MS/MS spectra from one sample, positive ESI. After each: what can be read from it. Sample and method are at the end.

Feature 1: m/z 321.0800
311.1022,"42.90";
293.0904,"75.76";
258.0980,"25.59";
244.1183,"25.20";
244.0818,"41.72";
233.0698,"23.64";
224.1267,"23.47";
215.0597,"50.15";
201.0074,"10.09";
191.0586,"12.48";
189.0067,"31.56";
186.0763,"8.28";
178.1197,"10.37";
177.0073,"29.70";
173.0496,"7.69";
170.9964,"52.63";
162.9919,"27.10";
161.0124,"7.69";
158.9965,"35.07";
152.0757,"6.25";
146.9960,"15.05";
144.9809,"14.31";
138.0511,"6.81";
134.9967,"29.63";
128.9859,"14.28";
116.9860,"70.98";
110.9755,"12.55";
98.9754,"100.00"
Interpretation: Not annotated. Eluted at 5.0 min.

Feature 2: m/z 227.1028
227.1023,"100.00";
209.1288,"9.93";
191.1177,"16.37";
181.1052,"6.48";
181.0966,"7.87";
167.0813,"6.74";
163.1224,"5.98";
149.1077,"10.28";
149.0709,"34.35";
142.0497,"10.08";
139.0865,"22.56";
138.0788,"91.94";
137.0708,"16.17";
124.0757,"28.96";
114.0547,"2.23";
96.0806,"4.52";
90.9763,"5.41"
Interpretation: C10H15N2O4+; most likely C10H14N2O4 as [M+H]+. No structure assigned. Estimated probability 0.98. Eluted at 5.0 min.
Annotated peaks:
- 227.1023 C10H15N2O4+ precursor
- 181.0966 C9H13N2O2+ (loss of CH2O2)
- 167.0813 C8H11N2O2+ (loss of C2H4O2)
- 149.1077 C9H13N2+ (loss of CH2O4)
- 149.0709 C8H9N2O+ (loss of C2H6O3)
- 142.0497 C6H8NO3+ (loss of C4H7NO)
- 139.0865 C7H11N2O+ (loss of C3H4O3)
- 138.0788 C7H10N2O+•
- 137.0708 C7H9N2O+ (loss of C3H6O3)
- 124.0757 C7H10NO+
- 96.0806 C6H10N+

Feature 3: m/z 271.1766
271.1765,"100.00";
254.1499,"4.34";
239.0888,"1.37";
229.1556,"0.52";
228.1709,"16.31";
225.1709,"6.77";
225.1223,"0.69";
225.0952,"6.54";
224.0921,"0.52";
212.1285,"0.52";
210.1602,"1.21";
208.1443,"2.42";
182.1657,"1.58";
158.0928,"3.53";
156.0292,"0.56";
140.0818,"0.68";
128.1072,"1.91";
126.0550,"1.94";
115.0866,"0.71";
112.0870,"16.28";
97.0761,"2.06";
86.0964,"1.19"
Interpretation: C12H23N4O3+; most likely C12H22N4O3 as [M+H]+. No structure assigned. Class: Carboxylic acids and derivatives. Estimated probability 0.85. Eluted at 5.0 min.
Annotated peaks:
- 271.1765 C12H23N4O3+ precursor
- 254.1499 C12H20N3O3+ (loss of NH3)
- 228.1709 C11H22N3O2+ (loss of HNCO)
- 225.1709 C11H21N4O+ (loss of CH2O2)
- 210.1602 C11H20N3O+ (loss of CH3NO2)
- 208.1443 C11H18N3O+ (loss of CH5NO2)
- 182.1657 C10H20N3+ (loss of C2H3NO3)
- 158.0928 C6H12N3O2+
- 140.0818 C6H10N3O+
- 128.1072 C7H14NO+
- 126.0550 C6H8NO2+
- 115.0866 C5H11N2O+
- 112.0870 C5H10N3+
- 97.0761 C5H9N2+
- 86.0964 C5H12N+

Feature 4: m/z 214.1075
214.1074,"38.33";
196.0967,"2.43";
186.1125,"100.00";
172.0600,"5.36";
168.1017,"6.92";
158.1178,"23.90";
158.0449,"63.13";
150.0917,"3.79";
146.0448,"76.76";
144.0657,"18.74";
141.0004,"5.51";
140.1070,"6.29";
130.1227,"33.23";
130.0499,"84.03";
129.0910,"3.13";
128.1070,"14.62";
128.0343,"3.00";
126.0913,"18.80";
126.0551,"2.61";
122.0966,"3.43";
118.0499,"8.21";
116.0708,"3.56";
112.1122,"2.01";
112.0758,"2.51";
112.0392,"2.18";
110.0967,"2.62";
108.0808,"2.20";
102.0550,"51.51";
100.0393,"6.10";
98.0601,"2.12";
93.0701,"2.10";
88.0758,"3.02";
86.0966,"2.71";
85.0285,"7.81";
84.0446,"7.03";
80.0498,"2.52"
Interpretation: The ion is C10H16NO4+. Estimated probability 0.99. Eluted at 4.9 min.
Annotated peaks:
- 214.1074 C10H16NO4+ precursor
- 186.1125 C9H16NO3+ (loss of CO)
- 172.0600 C7H10NO4+ (loss of C3H6)
- 168.1017 C9H14NO2+ (loss of CH2O2)
- 158.1178 C8H16NO2+ (loss of C2O2)
- 158.0449 C6H8NO4+ (loss of C4H8)
- 146.0448 C5H8NO4+ (loss of C5H8)
- 144.0657 C6H10NO3+ (loss of C4H6O)
- 140.1070 C8H14NO+ (loss of C2H2O3)
- 130.1227 C7H16NO+ (loss of C3O3)
- 130.0499 C5H8NO3+ (loss of C5H8O)
- 128.1070 C7H14NO+ (loss of C3H2O3)
- 126.0913 C7H12NO+ (loss of C3H4O3)
- 118.0499 C4H8NO3+ (loss of C6H8O)
- 102.0550 C4H8NO2+
- 100.0393 C4H6NO2+
- 85.0285 C4H5O2+
- 84.0446 C4H6NO+

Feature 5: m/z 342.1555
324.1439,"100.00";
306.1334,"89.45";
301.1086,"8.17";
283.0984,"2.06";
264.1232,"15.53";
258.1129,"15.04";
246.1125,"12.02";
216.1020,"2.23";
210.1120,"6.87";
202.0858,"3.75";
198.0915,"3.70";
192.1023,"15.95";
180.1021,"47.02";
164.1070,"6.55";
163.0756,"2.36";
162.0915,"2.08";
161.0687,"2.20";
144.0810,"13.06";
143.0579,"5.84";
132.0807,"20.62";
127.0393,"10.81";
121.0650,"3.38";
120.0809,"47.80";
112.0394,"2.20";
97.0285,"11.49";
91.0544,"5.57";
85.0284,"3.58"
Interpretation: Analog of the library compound (O=CC(NC(Cc1ccccc1)C(=O)O)C(O)C(O)C(O)CO); mass difference +14.0157, +CH2. Likely C16H23NO7, observed as [M+H]+. The scaffold is a hypothesis. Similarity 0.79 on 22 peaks. Eluted at 4.8 min.
Annotated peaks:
- 324.1439 C16H22NO6+ (loss of H2O)
- 306.1334 C16H20NO5+ (loss of 2 H2O)
- 264.1232 C14H18NO4+ (loss of C2H6O3)
- 258.1129 C15H16NO3+ (loss of CH8O4)
- 246.1125 C14H16NO3+ (loss of C2H8O4)
- 216.1020 C13H14NO2+
- 198.0915 C13H12NO+
- 192.1023 C11H14NO2+
- 180.1021 C10H14NO2+
- 163.0756 C10H11O2+
- 162.0915 C10H12NO+
- 144.0810 C10H10N+
- 132.0807 C9H10N+
- 127.0393 C6H7O3+
- 121.0650 C8H9O+
- 120.0809 C8H10N+
- 97.0285 C5H5O2+
- 91.0544 C7H7+
- 85.0284 C4H5O2+

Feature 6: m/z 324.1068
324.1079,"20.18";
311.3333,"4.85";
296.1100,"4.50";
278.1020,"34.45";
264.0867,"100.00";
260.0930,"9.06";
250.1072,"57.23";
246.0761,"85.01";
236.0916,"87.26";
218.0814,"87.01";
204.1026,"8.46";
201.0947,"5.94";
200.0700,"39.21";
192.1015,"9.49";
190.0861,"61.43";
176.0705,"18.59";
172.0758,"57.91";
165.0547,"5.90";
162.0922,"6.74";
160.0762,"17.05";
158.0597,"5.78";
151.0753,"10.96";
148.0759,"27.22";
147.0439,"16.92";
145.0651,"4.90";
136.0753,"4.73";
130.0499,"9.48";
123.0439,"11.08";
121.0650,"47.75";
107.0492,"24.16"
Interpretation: C15H18NO7+; most likely C15H17NO7 as [M+H]+. No structure assigned. Class: Carboxylic acids and derivatives. Estimated probability 0.85. Eluted at 4.7 min.
Annotated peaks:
- 324.1079 C15H18NO7+ precursor
- 278.1020 C14H16NO5+ (loss of CH2O2)
- 264.0867 C13H14NO5+ (loss of C2H4O2)
- 260.0930 C14H14NO4+ (loss of CH2O2 + H2O)
- 250.1072 C13H16NO4+ (loss of C2H2O3)
- 246.0761 C13H12NO4+ (loss of C2H6O3)
- 236.0916 C12H14NO4+ (loss of C3H4O3)
- 218.0814 C12H12NO3+
- 204.1026 C12H14NO2+
- 200.0700 C12H10NO2+
- 192.1015 C11H14NO2+
- 190.0861 C11H12NO2+
- 176.0705 C10H10NO2+
- 172.0758 C11H10NO+
- 165.0547 C9H9O3+
- 162.0922 C10H12NO+
- 160.0762 C10H10NO+
- 158.0597 C10H8NO+
- 151.0753 C9H11O2+
- 148.0759 C9H10NO+
- 147.0439 C9H7O2+
- 145.0651 C10H9O+
- 136.0753 C8H10NO+
- 130.0499 C5H8NO3+
- 123.0439 C7H7O2+
- 121.0650 C8H9O+
- 107.0492 C7H7O+

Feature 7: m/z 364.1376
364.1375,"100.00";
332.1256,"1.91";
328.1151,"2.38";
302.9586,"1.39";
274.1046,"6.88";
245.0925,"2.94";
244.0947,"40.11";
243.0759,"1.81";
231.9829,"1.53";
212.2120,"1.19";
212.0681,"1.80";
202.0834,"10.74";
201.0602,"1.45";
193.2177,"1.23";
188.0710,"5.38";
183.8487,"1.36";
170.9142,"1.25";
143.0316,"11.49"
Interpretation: C16H23NNaO7+; most likely C16H23NO7 as [M+Na]+. No structure assigned. Estimated probability 0.93. Eluted at 5.0 min.
Chance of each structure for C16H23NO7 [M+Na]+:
- 0.30 COc1cc(C=CCNC(C=O)C(O)C(O)C(O)CO)ccc1O
- 0.09 COC(=O)C(Cc1ccccc1)NC(C=O)C(O)C(O)C(O)CO (in silico)
- 0.61 not listed
Annotated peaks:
- 364.1375 C16H23NNaO7+ precursor
- 274.1046 C13H17NNaO4+ (loss of C3H6O3)
- 244.0947 C12H15NNaO3+
- 212.0681 C11H11NNaO2+
- 202.0834 C10H13NNaO2+
- 188.0710 C11H10NO2+
- 143.0316 C4H8NaO4+

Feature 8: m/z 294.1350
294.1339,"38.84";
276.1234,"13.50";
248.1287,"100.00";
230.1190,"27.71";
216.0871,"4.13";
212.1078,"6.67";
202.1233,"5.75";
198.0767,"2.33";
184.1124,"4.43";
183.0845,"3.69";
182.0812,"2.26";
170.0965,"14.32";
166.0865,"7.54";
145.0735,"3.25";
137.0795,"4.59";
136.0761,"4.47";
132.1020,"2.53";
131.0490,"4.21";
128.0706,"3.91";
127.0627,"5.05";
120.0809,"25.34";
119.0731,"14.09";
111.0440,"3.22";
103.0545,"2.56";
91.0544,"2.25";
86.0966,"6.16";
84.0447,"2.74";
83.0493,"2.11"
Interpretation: C15H20NO5+; most likely C15H19NO5 as [M+H]+. No structure assigned. Class: Carboxylic acids and derivatives. Estimated probability 0.95. Eluted at 4.7 min.
Annotated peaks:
- 294.1339 C15H20NO5+ precursor
- 276.1234 C15H18NO4+ (loss of H2O)
- 248.1287 C14H18NO3+ (loss of CH2O2)
- 230.1190 C14H16NO2+ (loss of CH2O2 + H2O)
- 216.0871 C9H14NO5+ (loss of C6H6)
- 212.1078 C14H14NO+ (loss of CH6O4)
- 202.1233 C13H16NO+ (loss of C2H4O4)
- 184.1124 C13H14N+
- 170.0965 C12H12N+
- 166.0865 C9H12NO2+
- 136.0761 C8H10NO+
- 131.0490 C9H7O+
- 120.0809 C8H10N+
- 119.0731 C8H9N+•
- 86.0966 C5H12N+

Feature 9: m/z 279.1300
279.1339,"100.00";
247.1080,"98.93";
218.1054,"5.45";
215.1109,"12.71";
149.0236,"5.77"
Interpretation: Unassigned. Eluted at 4.6 min.

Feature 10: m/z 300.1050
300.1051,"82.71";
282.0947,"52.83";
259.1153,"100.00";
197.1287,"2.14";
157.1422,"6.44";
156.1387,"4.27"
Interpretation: No confident match or formula. Eluted at 5.0 min.

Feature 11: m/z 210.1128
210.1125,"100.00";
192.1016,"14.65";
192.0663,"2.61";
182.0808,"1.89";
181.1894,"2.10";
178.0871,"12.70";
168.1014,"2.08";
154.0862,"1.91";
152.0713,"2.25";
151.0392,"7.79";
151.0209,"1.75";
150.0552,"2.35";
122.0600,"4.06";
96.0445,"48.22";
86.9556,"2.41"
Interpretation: C11H16NO3+; most likely C11H15NO3 as [M+H]+. No structure assigned. Estimated probability 0.75. Eluted at 4.6 min.
Chance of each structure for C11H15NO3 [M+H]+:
- 0.05 CCC(C)C(C(=O)O)n1ccccc1=O (in silico)
- 0.05 4-methyl-2-(2-oxo-1-pyridinyl)pentanoic acid, CC(C)CC(C(=O)O)n1ccccc1=O
- 0.90 not listed
Annotated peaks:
- 210.1125 C11H16NO3+ precursor
- 192.1016 C11H14NO2+ (loss of H2O)
- 178.0871 C10H12NO2+ (loss of CH4O)
- 168.1014 C9H14NO2+ (loss of C2H2O)
- 152.0713 C8H10NO2+ (loss of C3H6O)
- 151.0392 C8H7O3+ (loss of C3H9N)
- 150.0552 C8H8NO2+ (loss of C3H8O)
- 122.0600 C7H8NO+ (loss of C4H8O2)
- 96.0445 C5H6NO+

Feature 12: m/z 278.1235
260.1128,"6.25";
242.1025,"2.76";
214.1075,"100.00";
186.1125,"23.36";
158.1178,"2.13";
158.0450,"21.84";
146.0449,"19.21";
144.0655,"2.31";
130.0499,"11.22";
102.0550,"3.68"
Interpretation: C11H20NO7+; most likely C11H19NO7 as [M+H]+. No structure assigned. Class: Carboxylic acids and derivatives. Estimated probability 1.00. Eluted at 5.0 min.
Chance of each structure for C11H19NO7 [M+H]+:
- 0.13 CC(C)CC(NC(C(=O)O)C(O)CC(=O)O)C(=O)O (in silico)
- 0.06 CC(C)CC(NC(CC(O)C(=O)O)C(=O)O)C(=O)O (in silico)
- 0.81 not listed
Annotated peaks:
- 260.1128 C11H18NO6+ (loss of H2O)
- 214.1075 C10H16NO4+ (loss of CH2O2 + H2O)
- 186.1125 C9H16NO3+ (loss of C2H4O4)
- 158.0450 C6H8NO4+
- 146.0449 C5H8NO4+
- 130.0499 C5H8NO3+

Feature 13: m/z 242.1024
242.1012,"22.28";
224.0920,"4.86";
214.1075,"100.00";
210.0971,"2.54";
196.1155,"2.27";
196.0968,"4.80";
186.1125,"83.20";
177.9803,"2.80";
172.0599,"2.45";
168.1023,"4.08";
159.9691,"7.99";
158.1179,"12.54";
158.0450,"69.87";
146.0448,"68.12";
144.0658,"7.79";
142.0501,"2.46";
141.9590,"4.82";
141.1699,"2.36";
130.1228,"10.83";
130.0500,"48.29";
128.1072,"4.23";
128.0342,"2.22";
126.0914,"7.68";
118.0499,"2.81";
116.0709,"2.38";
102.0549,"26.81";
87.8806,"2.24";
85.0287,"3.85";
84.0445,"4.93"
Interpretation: The ion is C11H16NO5+. Class: Carboxylic acids and derivatives. Estimated probability 0.99. Eluted at 4.9 min.
Annotated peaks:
- 242.1012 C11H16NO5+ precursor
- 224.0920 C11H14NO4+ (loss of H2O)
- 214.1075 C10H16NO4+ (loss of CO)
- 196.0968 C10H14NO3+ (loss of CH2O2)
- 186.1125 C9H16NO3+ (loss of C2O2)
- 168.1023 C9H14NO2+ (loss of C2H2O3)
- 158.1179 C8H16NO2+ (loss of C3O3)
- 158.0450 C6H8NO4+ (loss of C5H8O)
- 146.0448 C5H8NO4+ (loss of C6H8O)
- 144.0658 C6H10NO3+ (loss of C5H6O2)
- 130.0500 C5H8NO3+
- 128.1072 C7H14NO+
- 126.0914 C7H12NO+
- 102.0549 C4H8NO2+
- 84.0445 C4H6NO+

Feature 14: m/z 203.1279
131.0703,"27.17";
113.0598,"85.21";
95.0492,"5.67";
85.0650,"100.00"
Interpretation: Ion formula probably C10H19O4+. Estimated probability 0.83. Eluted at 4.8 min.
Annotated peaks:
- 131.0703 C6H11O3+ (loss of C4H8O)
- 113.0598 C6H9O2+ (loss of C4H10O2)
- 95.0492 C6H7O+
- 85.0650 C5H9O+

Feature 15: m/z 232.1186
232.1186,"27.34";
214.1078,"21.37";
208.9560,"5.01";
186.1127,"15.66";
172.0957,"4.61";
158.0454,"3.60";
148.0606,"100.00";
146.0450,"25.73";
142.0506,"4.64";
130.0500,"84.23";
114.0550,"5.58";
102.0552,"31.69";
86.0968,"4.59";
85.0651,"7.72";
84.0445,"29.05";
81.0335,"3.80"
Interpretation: C10H18NO5+; most likely C10H17NO5 as [M+H]+. No structure assigned. Class: Carboxylic acids and derivatives. Estimated probability 0.95. Eluted at 4.7 min.
Chance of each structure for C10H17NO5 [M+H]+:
- 0.32 CC(C)CC(=O)NC(CCC(=O)O)C(=O)O
- 0.03 Glu-C5:0, CCCCC(=O)NC(CCC(=O)O)C(=O)O (in silico)
- 0.65 not listed
Annotated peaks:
- 232.1186 C10H18NO5+ precursor
- 214.1078 C10H16NO4+ (loss of H2O)
- 186.1127 C9H16NO3+ (loss of CH2O2)
- 148.0606 C5H10NO4+ (loss of C5H8O)
- 146.0450 C5H8NO4+ (loss of C5H10O)
- 142.0506 C6H8NO3+ (loss of C4H10O2)
- 130.0500 C5H8NO3+
- 114.0550 C5H8NO2+
- 102.0552 C4H8NO2+
- 86.0968 C5H12N+
- 85.0651 C5H9O+
- 84.0445 C4H6NO+

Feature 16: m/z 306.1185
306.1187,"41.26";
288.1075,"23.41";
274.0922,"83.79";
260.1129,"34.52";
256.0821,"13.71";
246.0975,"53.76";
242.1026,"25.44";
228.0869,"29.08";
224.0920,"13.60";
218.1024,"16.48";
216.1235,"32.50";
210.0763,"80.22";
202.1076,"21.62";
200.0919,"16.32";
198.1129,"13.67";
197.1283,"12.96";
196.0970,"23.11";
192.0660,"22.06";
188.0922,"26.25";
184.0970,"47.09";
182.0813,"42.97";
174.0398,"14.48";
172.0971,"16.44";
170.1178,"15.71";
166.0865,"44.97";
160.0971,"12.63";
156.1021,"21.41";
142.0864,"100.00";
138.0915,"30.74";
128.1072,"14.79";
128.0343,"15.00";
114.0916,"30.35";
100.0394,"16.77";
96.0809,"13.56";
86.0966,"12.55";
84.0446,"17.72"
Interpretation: The ion is C12H20NO8+. Class: Carboxylic acids and derivatives. Estimated probability 1.00. Eluted at 4.7 min.
Annotated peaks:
- 306.1187 C12H20NO8+ precursor
- 288.1075 C12H18NO7+ (loss of H2O)
- 274.0922 C11H16NO7+ (loss of CH4O)
- 260.1129 C11H18NO6+ (loss of CH2O2)
- 256.0821 C11H14NO6+ (loss of CH6O2)
- 246.0975 C10H16NO6+ (loss of C2H4O2)
- 242.1026 C11H16NO5+ (loss of CH2O2 + H2O)
- 228.0869 C10H14NO5+ (loss of C2H6O3)
- 224.0920 C11H14NO4+ (loss of CH6O4)
- 218.1024 C9H16NO5+ (loss of C3H4O3)
- 216.1235 C10H18NO4+ (loss of C2H2O4)
- 210.0763 C10H12NO4+ (loss of C2H8O4)
- 202.1076 C9H16NO4+
- 200.0919 C9H14NO4+
- 198.1129 C10H16NO3+
- 196.0970 C10H14NO3+
- 192.0660 C10H10NO3+
- 188.0922 C8H14NO4+
- 184.0970 C9H14NO3+
- 182.0813 C9H12NO3+
- 174.0398 C6H8NO5+
- 172.0971 C8H14NO3+
- 170.1178 C9H16NO2+
- 166.0865 C9H12NO2+
- 160.0971 C7H14NO3+
- 156.1021 C8H14NO2+
- 142.0864 C7H12NO2+
- 138.0915 C8H12NO+
- 128.1072 C7H14NO+
- 128.0343 C5H6NO3+
- 114.0916 C6H12NO+
- 100.0394 C4H6NO2+
- 96.0809 C6H10N+
- 86.0966 C5H12N+
- 84.0446 C4H6NO+

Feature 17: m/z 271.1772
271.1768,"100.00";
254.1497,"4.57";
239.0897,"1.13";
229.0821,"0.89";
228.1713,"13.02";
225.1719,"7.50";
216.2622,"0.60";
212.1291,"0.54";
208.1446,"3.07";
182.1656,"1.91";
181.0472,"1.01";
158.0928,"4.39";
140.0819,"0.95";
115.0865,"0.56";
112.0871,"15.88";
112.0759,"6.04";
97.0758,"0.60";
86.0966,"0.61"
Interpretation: C12H23N4O3+; most likely C12H22N4O3 as [M+H]+. No structure assigned. Class: Carboxylic acids and derivatives. Estimated probability 0.85. Eluted at 4.6 min.
Annotated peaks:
- 271.1768 C12H23N4O3+ precursor
- 254.1497 C12H20N3O3+ (loss of NH3)
- 228.1713 C11H22N3O2+ (loss of HNCO)
- 225.1719 C11H21N4O+ (loss of CH2O2)
- 208.1446 C11H18N3O+ (loss of CH5NO2)
- 182.1656 C10H20N3+ (loss of C2H3NO3)
- 158.0928 C6H12N3O2+
- 140.0819 C6H10N3O+
- 112.0871 C5H10N3+
- 112.0759 C6H10NO+

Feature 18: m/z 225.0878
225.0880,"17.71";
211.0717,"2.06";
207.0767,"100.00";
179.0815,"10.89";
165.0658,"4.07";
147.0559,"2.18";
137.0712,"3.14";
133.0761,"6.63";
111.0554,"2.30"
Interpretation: C10H13N2O4+; most likely C10H12N2O4 as [M+H]+. No structure assigned. Estimated probability 0.98. Eluted at 5.1 min.
Chance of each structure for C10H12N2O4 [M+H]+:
- 0.28 3-[5-(2-carboxyethyl)pyrazin-2-yl]propanoic acid, O=C(O)CCc1cnc(CCC(=O)O)cn1
- 0.72 not listed
Annotated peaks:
- 225.0880 C10H13N2O4+ precursor
- 207.0767 C10H11N2O3+ (loss of H2O)
- 179.0815 C9H11N2O2+ (loss of CH2O2)
- 165.0658 C8H9N2O2+ (loss of C2H4O2)
- 133.0761 C8H9N2+ (loss of C2H4O4)

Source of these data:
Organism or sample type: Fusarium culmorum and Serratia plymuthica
Acquired on: Q-Exactive
Preparation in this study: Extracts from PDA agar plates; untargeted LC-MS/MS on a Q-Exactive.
Treatment: co-culture interaction zone
Medium: PDA agar
Data set: Fusarium - Serratia Interaction
Tags: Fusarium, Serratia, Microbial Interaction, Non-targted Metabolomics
